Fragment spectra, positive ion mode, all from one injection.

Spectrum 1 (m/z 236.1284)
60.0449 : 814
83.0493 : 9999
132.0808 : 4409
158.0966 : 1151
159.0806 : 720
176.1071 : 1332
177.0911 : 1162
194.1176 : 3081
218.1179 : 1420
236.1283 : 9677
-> C13H18NO3+; most likely C13H17NO3 as [M+H]+. No structure assigned. Estimated probability 0.82. RT 3.6 min.
Assigned peaks: 236.1283 C13H18NO3+ precursor; 218.1179 C13H16NO2+ loss of H2O; 194.1176 C11H16NO2+ loss of C2H2O; 177.0911 C11H13O2+ loss of C2H5NO; 176.1071 C11H14NO+ loss of C2H4O2; 159.0806 C11H11O+ loss of C2H7NO2; 158.0966 C11H12N+ loss of C2H6O3; 132.0808 C9H10N+; 83.0493 C5H7O+; 60.0449 C2H6NO+

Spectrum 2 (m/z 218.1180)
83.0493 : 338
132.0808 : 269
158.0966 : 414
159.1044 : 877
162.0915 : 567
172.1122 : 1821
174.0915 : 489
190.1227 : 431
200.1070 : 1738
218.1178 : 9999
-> Ion formula C13H16NO2+; adduct and structure open. Estimated probability 1.00. RT 3.6 min.
Assigned peaks: 218.1178 C13H16NO2+ precursor; 200.1070 C13H14NO+ loss of H2O; 190.1227 C12H16NO+ loss of CO; 174.0915 C11H12NO+ loss of C2H4O; 172.1122 C12H14N+ loss of CH2O2; 162.0915 C10H12NO+ loss of C3H4O; 158.0966 C11H12N+ loss of C2H4O2; 132.0808 C9H10N+ loss of C4H6O2; 83.0493 C5H7O+

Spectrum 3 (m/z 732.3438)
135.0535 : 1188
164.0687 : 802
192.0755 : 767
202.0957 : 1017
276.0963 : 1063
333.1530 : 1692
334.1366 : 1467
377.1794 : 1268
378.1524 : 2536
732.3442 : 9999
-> Ion formula C33H51N5NaO12+; adduct and structure open. This ion alone may not settle the call. Estimated probability 0.91. RT 3.6 min.
Assigned peaks: 732.3442 C33H51N5NaO12+ precursor; 164.0687 C7H11NNaO2+; 135.0535 C5H8N2NaO+

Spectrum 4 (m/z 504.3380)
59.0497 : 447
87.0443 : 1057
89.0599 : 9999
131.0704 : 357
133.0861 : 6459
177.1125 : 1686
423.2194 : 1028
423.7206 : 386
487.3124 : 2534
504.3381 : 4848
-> C22H50NO11+; most likely C22H46O11 as [M+NH4]+. No structure assigned. Class: Organooxygen compounds. Estimated probability 0.90. RT 3.7 min.
Assigned peaks: 504.3381 C22H50NO11+ precursor; 487.3124 C22H47O11+ loss of NH3; 177.1125 C8H17O4+; 133.0861 C6H13O3+; 89.0599 C4H9O2+; 87.0443 C4H7O2+; 59.0497 C3H7O+
Chance of each structure for C22H46O11 [M+NH4]+: CCOCCOCCOCCOCCOCCOCCOCCOCCOCCOCCO (0.56); OCCOCCOCCOCCOCCCCOCCOCCOCCOCCOCCO (0.03); something else (0.41)

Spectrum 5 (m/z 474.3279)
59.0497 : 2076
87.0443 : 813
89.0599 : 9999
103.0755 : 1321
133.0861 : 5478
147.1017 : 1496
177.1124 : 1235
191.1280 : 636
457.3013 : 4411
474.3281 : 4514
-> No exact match. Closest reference: undecaethylene glycol, OCCOCCOCCOCCOCCOCCOCCOCCOCCOCCOCCO ([M+NH4]+ 520.3328), shifted by -46.0055 (-CH2O2). So [M+NH4]+ of C21H44O10. Treat the relationship as a lead only. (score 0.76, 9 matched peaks). RT 3.8 min.
Assigned peaks: 474.3281 C21H48NO10+ precursor; 457.3013 C21H45O10+ loss of NH3; 177.1124 C8H17O4+; 133.0861 C6H13O3+; 89.0599 C4H9O2+; 87.0443 C4H7O2+

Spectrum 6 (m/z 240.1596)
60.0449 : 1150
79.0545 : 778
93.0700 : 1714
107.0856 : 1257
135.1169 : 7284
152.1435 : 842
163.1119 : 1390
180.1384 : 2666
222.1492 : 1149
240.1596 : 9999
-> C13H22NO3+; most likely C13H21NO3 as [M+H]+. No structure assigned. Estimated probability 0.87. RT 3.8 min.
Assigned peaks: 240.1596 C13H22NO3+ precursor; 222.1492 C13H20NO2+ loss of H2O; 180.1384 C11H18NO+ loss of C2H4O2; 163.1119 C11H15O+ loss of C2H7NO2; 152.1435 C10H18N+ loss of C3H4O3; 135.1169 C10H15+; 107.0856 C8H11+; 93.0700 C7H9+; 79.0545 C6H7+; 60.0449 C2H6NO+

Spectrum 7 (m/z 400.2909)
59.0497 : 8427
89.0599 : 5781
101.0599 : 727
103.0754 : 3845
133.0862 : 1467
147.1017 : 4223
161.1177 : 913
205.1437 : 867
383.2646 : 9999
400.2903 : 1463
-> C18H42NO8+; most likely C18H38O8 as [M+NH4]+. No structure assigned. Class: Organooxygen compounds. Estimated probability 0.97. RT 3.8 min.
Assigned peaks: 400.2903 C18H42NO8+ precursor; 383.2646 C18H39O8+ loss of NH3; 205.1437 C10H21O4+; 161.1177 C8H17O3+; 147.1017 C7H15O3+; 133.0862 C6H13O3+; 103.0754 C5H11O2+; 101.0599 C5H9O2+; 89.0599 C4H9O2+; 59.0497 C3H7O+

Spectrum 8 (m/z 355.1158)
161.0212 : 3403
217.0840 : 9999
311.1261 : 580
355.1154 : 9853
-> C18H20NaO6+; most likely C18H20O6 as [M+Na]+. No structure assigned. Estimated probability 0.92. RT 3.9 min.
Assigned peaks: 355.1154 C18H20NaO6+ precursor; 311.1261 C17H20NaO4+ loss of CO2; 161.0212 C7H6NaO3+

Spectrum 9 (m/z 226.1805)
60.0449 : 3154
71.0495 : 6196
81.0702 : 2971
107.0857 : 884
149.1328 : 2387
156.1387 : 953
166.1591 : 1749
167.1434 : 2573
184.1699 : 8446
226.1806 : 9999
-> Ion formula C13H24NO2+; adduct and structure open. Estimated probability 1.00. RT 4.1 min.
Assigned peaks: 226.1806 C13H24NO2+ precursor; 184.1699 C11H22NO+ loss of C2H2O; 167.1434 C11H19O+ loss of C2H5NO; 166.1591 C11H20N+ loss of C2H4O2; 156.1387 C9H18NO+ loss of C4H6O; 149.1328 C11H17+ loss of C2H7NO2; 107.0857 C8H11+; 81.0702 C6H9+; 71.0495 C4H7O+; 60.0449 C2H6NO+

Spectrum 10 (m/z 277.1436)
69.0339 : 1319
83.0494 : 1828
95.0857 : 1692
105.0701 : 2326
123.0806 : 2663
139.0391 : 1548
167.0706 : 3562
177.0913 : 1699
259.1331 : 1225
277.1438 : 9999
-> Ion formula C16H21O4+; adduct and structure open. Class: Pyrans. Estimated probability 1.00. RT 4.3 min.
Assigned peaks: 277.1438 C16H21O4+ precursor; 259.1331 C16H19O3+ loss of H2O; 177.0913 C11H13O2+; 167.0706 C9H11O3+; 139.0391 C7H7O3+; 123.0806 C8H11O+; 105.0701 C8H9+; 95.0857 C7H11+; 83.0494 C5H7O+; 69.0339 C4H5O+

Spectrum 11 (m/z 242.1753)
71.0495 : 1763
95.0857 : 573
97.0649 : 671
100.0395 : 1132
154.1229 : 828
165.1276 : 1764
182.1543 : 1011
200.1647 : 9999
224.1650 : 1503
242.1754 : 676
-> C13H24NO3+; most likely C13H23NO3 as [M+H]+. No structure assigned. Estimated probability 0.84. RT 4.4 min.
Assigned peaks: 242.1754 C13H24NO3+ precursor; 224.1650 C13H22NO2+ loss of H2O; 200.1647 C11H22NO2+ loss of C2H2O; 182.1543 C11H20NO+ loss of C2H4O2; 165.1276 C11H17O+ loss of C2H7NO2; 154.1229 C9H16NO+ loss of C4H8O2; 100.0395 C4H6NO2+; 97.0649 C6H9O+; 95.0857 C7H11+; 71.0495 C4H7O+

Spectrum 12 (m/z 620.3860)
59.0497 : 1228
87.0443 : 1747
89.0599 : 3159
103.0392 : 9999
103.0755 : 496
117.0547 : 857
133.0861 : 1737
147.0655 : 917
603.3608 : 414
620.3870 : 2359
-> C27H58NO14+; most likely C27H54O14 as [M+NH4]+. No structure assigned. Class: Carboxylic acids and derivatives. Estimated probability 0.99. RT 4.4 min.
Assigned peaks: 620.3870 C27H58NO14+ precursor; 603.3608 C27H55O14+ loss of NH3; 147.0655 C6H11O4+; 133.0861 C6H13O3+; 117.0547 C5H9O3+; 103.0755 C5H11O2+; 103.0392 C4H7O3+; 89.0599 C4H9O2+; 87.0443 C4H7O2+; 59.0497 C3H7O+

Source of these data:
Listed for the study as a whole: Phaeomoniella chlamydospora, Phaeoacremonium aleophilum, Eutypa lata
Instrument: Q Exactive
Material: fungal culture extract
Dataset: Fungal Siderophores
